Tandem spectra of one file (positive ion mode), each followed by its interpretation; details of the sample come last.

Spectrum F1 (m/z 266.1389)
152.071:1 / 177.090:1 / 178.087:1 / 180.066:11 "C9H10NO3+ (C5H10O lost)" / 181.087:1 / 194.081:1 / 195.089:8 "C10H13NO3+•" / 196.097:38 "C10H14NO3+ (C4H6O lost)" / 233.104:1 / 248.129:31 "C14H18NO3+ (H2O lost)" / 266.139:100 "precursor"
-> The ion is C14H20NO4+. Observed at 4.1 min.

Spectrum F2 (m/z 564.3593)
87.044:10 "C4H7O2+" / 89.060:100 "C4H9O2+ (*CCOCCO)" / 107.070:3 / 117.091:1 "C6H13O2+" / 130.087:1 / 131.071:3 "C6H11O3+" / 133.086:65 "C6H13O3+ (*CCOCCOCCO)" / 175.097:1 "C8H15O4+" / 177.112:19 "C8H17O4+ (*CCOCCOCCOCCO)" / 221.139:2 "C10H21O5+ (*CCOCCOCCOCCOCCO)" / 239.152:1 / 283.176:3 / 327.204:1 / 479.770:1 / 503.301:1 / 547.335:10 / 564.357:1 "precursor"
-> dodecaethylene glycol, C24H50O13, [M+NH4]+, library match (level 2). SMILES OCCOCCOCCOCCOCCOCCOCCOCCOCCOCCOCCOCCO. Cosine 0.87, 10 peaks. Observed at 4.4 min.

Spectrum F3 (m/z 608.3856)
87.044:11 "C4H7O2+" / 89.060:100 "C4H9O2+" / 96.868:1 / 107.070:3 / 131.070:4 / 131.080:1 / 133.086:66 "C6H13O3+" / 175.097:3 / 177.112:21 "C8H17O4+" / 221.139:2 "C10H21O5+" / 283.175:2 / 296.189:1 / 303.754:1 / 506.333:2 / 535.221:1 / 591.359:8
-> C26H54O14, [M+NH4]+: HO-PEG13-OH or an isomer (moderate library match). OCCOCCOCCOCCOCCOCCOCCOCCOCCOCCOCCOCCOCCO. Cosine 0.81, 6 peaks. Observed at 4.6 min.

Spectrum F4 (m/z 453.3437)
83.086:1 "C6H11+" / 100.112:24 "C6H14N+" / 111.044:3 "C6H7O2+" / 127.087:2 "C6H11N2O+" / 128.071:3 "C6H10NO2+" / 139.087:3 "C7H11N2O+" / 182.154:6 "C11H20NO+" / 192.026:1 / 192.138:2 "C12H18NO+" / 205.020:1 / 209.165:26 "C12H21N2O+" / 210.149:24 "C12H20NO2+" / 226.192:9 "C12H24N3O+" / 228.159:2 "C12H22NO3+" / 235.176:2 "C9H23N4O3+" / 246.264:1 / 308.271:1 / 326.281:4 "C18H36N3O2+" / 336.229:8 "C18H30N3O3+" / 435.333:30 "C24H43N4O3+ (H2O lost)" / 453.344:100 "precursor"
-> The ion is C24H45N4O4+. Observed at 4.7 min.

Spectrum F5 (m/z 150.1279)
91.054:100 "C7H7+ (C3H9N lost)" / 119.086:45 "C9H11+ (CH5N lost)" / 150.128:21 "precursor"
-> The ion is C10H16N+. Observed at 3.4 min.

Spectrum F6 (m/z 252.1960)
80.050:31 "C5H6N+" / 80.948:6 / 82.065:3 / 84.045:4 / 93.070:4 / 94.065:79 "C6H8N+" / 101.060:3 / 103.039:4 / 119.086:9 "C9H11+" / 120.081:4 "C8H10N+" / 121.101:4 "C9H13+" / 126.092:11 "C7H12NO+" / 135.117:9 "C10H15+" / 139.112:4 / 143.086:5 / 145.101:6 / 162.128:13 "C11H16N+ (C4H10O2 lost)" / 194.154:22 "C12H20NO+ (C3H6O lost)" / 202.160:7 "C14H20N+ (CH6O2 lost)" / 220.170:100 "C14H22NO+ (CH4O lost)" / 234.185:3 / 252.196:56 "precursor"
-> The ion is C15H26NO2+. Observed at 4.9 min.

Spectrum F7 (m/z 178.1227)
91.054:14 "C7H7+ (C4H9NO lost)" / 119.049:43 "C8H7O+ (C3H9N lost)" / 160.076:1 / 178.123:100 "precursor"
-> The ion is C11H16NO+. Observed at 0.7 min.
Structure candidates for C11H16NO [M]+, most likely first: trimethyl(phenacyl)azanium, C[N+](C)(C)CC(=O)c1ccccc1: 0.19 | [(E)-2-(4-hydroxyphenyl)ethenyl]-trimethylazanium, C[N+](C)(C)C=Cc1ccc(O)cc1: 0.06 | trimethyl-(4-methylbenzoyl)azanium, Cc1ccc(C(=O)[N+](C)(C)C)cc1: 0.06 | (2-formylphenyl)methyl-trimethylazanium, C[N+](C)(C)Cc1ccccc1C=O: 0.04 | other: 0.65

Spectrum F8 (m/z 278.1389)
91.054:2 / 105.070:2 / 117.070:1 / 166.087:2 "C9H12NO2+" / 167.071:1 / 168.091:1 / 179.070:1 / 190.086:3 "C11H12NO2+ (C4H8O2 lost)" / 191.022:1 / 192.066:12 "C10H10NO3+ (C5H10O lost)" / 207.089:17 "C11H13NO3+•" / 208.097:55 "C11H14NO3+ (C4H6O lost)" / 213.923:2 / 233.134:3 / 236.128:1 / 278.139:100 "precursor"
-> The ion is C15H20NO4+. Observed at 4.1 min.

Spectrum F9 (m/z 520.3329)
87.044:8 "C4H7O2+" / 89.060:100 "C4H9O2+ (*CCOCCO)" / 107.070:3 / 117.091:1 / 131.070:3 "C6H11O3+" / 133.086:66 "C6H13O3+ (*CCOCCOCCO)" / 175.096:2 "C8H15O4+" / 177.112:22 "C8H17O4+ (*CCOCCOCCOCCO)" / 221.138:3 "C10H21O5+ (*CCOCCOCCOCCOCCO)" / 283.177:1 / 309.193:1 / 327.201:1 / 415.253:1 / 459.281:1 / 503.308:13 "C22H47O12+ (NH3 lost)" / 520.334:2 "precursor"
-> [M+NH4]+ of undecaethylene glycol (C22H46O12); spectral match. OCCOCCOCCOCCOCCOCCOCCOCCOCCOCCOCCO. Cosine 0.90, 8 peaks. Observed at 4.3 min.

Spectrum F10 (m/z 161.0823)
78.034:2 / 79.029:10 "C4H3N2+ (C4H6N2 lost)" / 80.050:3 / 92.050:10 "C6H6N+ (C2H3N3 lost)" / 93.045:54 "C5H5N2+ (C3H4N2 lost)" / 94.040:3 / 94.053:3 / 95.061:16 "C5H7N2+ (C3H2N2 lost)" / 96.044:22 / 105.045:3 / 107.061:5 "C6H7N2+ (C2H2N2 lost)" / 108.056:6 "C5H6N3+ (C3H3N lost)" / 110.060:3 / 111.055:8 / 119.061:20 "C7H7N2+ (CH2N2 lost)" / 120.056:87 "C6H6N3+ (C2H3N lost)" / 121.063:22 "C6H7N3+•" / 134.071:17 "C7H8N3+ (HCN lost)" / 136.051:4 / 144.056:2 / 146.059:2 / 161.082:100 "precursor"
-> The ion is C8H9N4+. Observed at 0.4 min.

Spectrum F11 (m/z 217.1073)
80.948:2 / 83.049:17 "C5H7O+" / 85.065:3 / 87.044:2 / 89.023:3 / 89.060:14 "C4H9O2+" / 101.060:15 "C5H9O2+" / 111.044:53 "C6H7O2+" / 113.060:3 / 127.076:5 "C7H11O2+ (C3H6O3 lost)" / 129.055:23 "C6H9O3+ (C4H8O2 lost)" / 147.065:2 / 147.080:2 / 149.060:1 / 155.070:100 "C8H11O3+ (C2H6O2 lost)" / 157.065:3 / 171.080:4 / 173.081:94 "C8H13O4+ (C2H4O lost)" / 175.075:3 / 199.075:7 / 199.096:12 "C10H15O4+ (H2O lost)" / 217.107:74 "precursor"
-> The ion is C10H17O5+. Observed at 4.6 min.

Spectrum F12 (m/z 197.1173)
81.070:3 "C6H9+" / 91.055:5 "C7H7+" / 93.070:12 "C7H9+" / 95.049:4 "C6H7O+" / 105.070:5 "C8H9+ (C3H8O3 lost)" / 107.086:34 "C8H11+ (C3H6O3 lost)" / 109.065:4 "C7H9O+ (C4H8O2 lost)" / 109.101:4 "C8H13+ (C3H4O3 lost)" / 113.964:11 / 114.965:3 / 119.086:6 "C9H11+ (C2H6O3 lost)" / 121.065:5 "C8H9O+ (C3H8O2 lost)" / 123.081:5 "C8H11O+ (C3H6O2 lost)" / 131.974:7 / 133.101:34 "C10H13+ (CH2O2 + H2O lost)" / 135.117:46 "C10H15+ (CH2O3 lost)" / 137.060:4 "C8H9O2+ (C3H8O lost)" / 137.096:9 "C9H13O+ (C2H4O2 lost)" / 151.112:7 "C10H15O+ (CH2O2 lost)" / 161.096:32 "C11H13O+ (2 H2O lost)" / 179.107:100 "C11H15O2+ (H2O lost)" / 197.119:43 "precursor"
-> [M+H]+ of Loliolide (C11H16O3); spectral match. CC1(C)CC(O)CC2(C)OC(=O)C=C12. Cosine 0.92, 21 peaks. Observed at 4.6 min.

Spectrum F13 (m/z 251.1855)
81.070:2 / 95.085:2 / 99.080:6 "C6H11O+" / 115.075:2 / 117.091:100 "C6H13O2+" / 121.101:2 / 135.102:4 / 145.101:2 / 163.112:1 / 175.133:12 "C9H19O3+ (C3H8O2 lost)" / 193.144:4 / 197.094:1 / 233.080:2 / 233.154:2 / 251.185:19 "precursor"
-> The ion is C12H27O5+. Likely class: Organooxygen compounds. Observed at 4.5 min.

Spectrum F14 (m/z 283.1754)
81.070:1 / 87.045:1 "C4H7O2+" / 89.060:100 "C4H9O2+ (*CCOCCO)" / 101.919:1 / 107.070:3 / 112.853:1 / 133.086:42 "C6H13O3+ (*CCOCCOCCO)" / 170.870:1 / 177.113:10 "C8H17O4+ (*CCOCCOCCOCCO)" / 195.123:2 "C8H19O5+ (*OCCOCCOCCOCCO)" / 218.949:2 / 239.149:2 "C10H23O6+ (C2H4O lost)" / 283.179:7
-> C12H26O7, seen as [M+H]+. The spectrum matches Hexaethylene glycol, C(COCCOCCOCCOCCO)OCCO (MSI level 2). A positional isomer or stereoisomer could give the same spectrum. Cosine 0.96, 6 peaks. Observed at 2.9 min.

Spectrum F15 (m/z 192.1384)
91.054:1 / 98.096:1 / 100.024:2 / 105.003:1 / 105.070:16 "C8H9+ (C4H9NO lost)" / 108.056:1 / 108.081:1 / 110.009:1 / 116.107:1 / 128.019:14 / 132.890:2 / 133.065:66 "C9H9O+ (C3H9N lost)" / 142.086:1 / 146.030:4 / 146.097:1 / 150.900:2 / 151.036:1 / 156.138:1 / 168.940:1 / 174.092:2 / 174.149:4 / 192.139:100 "precursor"
-> The ion is C12H18NO+. Observed at 0.7 min.

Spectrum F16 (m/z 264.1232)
121.065:1 / 149.060:1 / 152.071:1 / 162.055:2 / 176.071:4 "C10H10NO2+ (C4H8O2 lost)" / 178.050:4 "C9H8NO3+ (C5H10O lost)" / 179.071:1 / 192.066:1 / 193.073:4 / 194.081:69 "C10H12NO3+ (C4H6O lost)" / 204.102:1 / 246.113:43 "C14H16NO3+ (H2O lost)" / 264.123:100 "precursor"
-> Ion C14H18NO4+, likely [M+H]+ of C14H17NO4; structure open. Observed at 4.0 min.
Structure candidates for C14H17NO4 [M+H]+, most likely first: N-(7-acetyl-2,3-dihydro-1,4-benzodioxin-6-yl)butanamide, CCCC(=O)Nc1cc2c(cc1C(C)=O)OCCO2: 0.11 | other: 0.89

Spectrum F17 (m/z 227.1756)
83.086:4 "C6H11+" / 84.960:2 / 90.977:2 / 100.112:100 "C6H14N+" / 117.139:1 / 139.087:1 / 144.992:1 / 163.003:4 / 209.165:28 "C12H21N2O+ (H2O lost)" / 227.176:46 "precursor"
-> The ion is C12H23N2O2+. Observed at 2.8 min.

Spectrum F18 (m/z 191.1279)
79.054:2 / 81.070:11 "C6H9+" / 85.029:1 / 91.054:1 / 95.086:14 "C7H11+ (C2H8O4 lost)" / 97.065:80 "C6H9O+ (C3H10O3 lost)" / 105.963:13 / 116.966:5 / 123.081:16 "C8H11O+ (CH8O3 lost)" / 139.982:7 / 141.091:100 "C8H13O2+ (CH6O2 lost)" / 149.953:3 / 163.076:1 / 167.964:3 / 167.977:12 / 173.061:1 / 173.118:3
-> Ion C9H19O4+, likely [M+H]+ of C9H18O4; structure open. Observed at 3.5 min.

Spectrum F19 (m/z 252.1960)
80.948:1 / 84.960:1 / 94.065:2 / 95.085:1 / 96.081:1 / 108.081:1 / 109.101:1 / 121.101:2 "C9H13+" / 126.091:13 "C7H12NO+" / 135.117:1 / 150.091:1 / 150.127:1 / 151.100:1 / 152.107:7 "C9H14NO+" / 166.123:1 / 183.869:1 / 194.154:44 "C12H20NO+ (C3H6O lost)" / 209.141:1 / 210.149:4 "C12H20NO2+ (C3H6 lost)" / 210.951:1 / 234.185:17 "C15H24NO+ (H2O lost)" / 252.196:100 "precursor"
-> The ion is C15H26NO2+. Observed at 4.3 min.

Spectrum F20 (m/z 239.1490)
81.070:1 / 87.044:2 / 89.060:100 "C4H9O2+" / 95.085:1 / 107.071:4 / 109.101:1 / 119.085:2 / 121.101:1 / 133.086:43 "C6H13O3+" / 151.076:1 / 151.097:3 / 177.113:4 / 195.123:2 / 221.153:2 / 239.148:10 "precursor"
-> The ion is C10H23O6+. Likely class: Organooxygen compounds. Possibly formed in the source. Observed at 2.3 min.

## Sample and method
Source given for the study: environmental samples
Acquired on: Q Exactive
Preparation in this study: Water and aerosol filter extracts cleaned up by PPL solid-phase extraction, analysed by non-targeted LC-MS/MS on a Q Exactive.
Material: aerosol filter extract
Title: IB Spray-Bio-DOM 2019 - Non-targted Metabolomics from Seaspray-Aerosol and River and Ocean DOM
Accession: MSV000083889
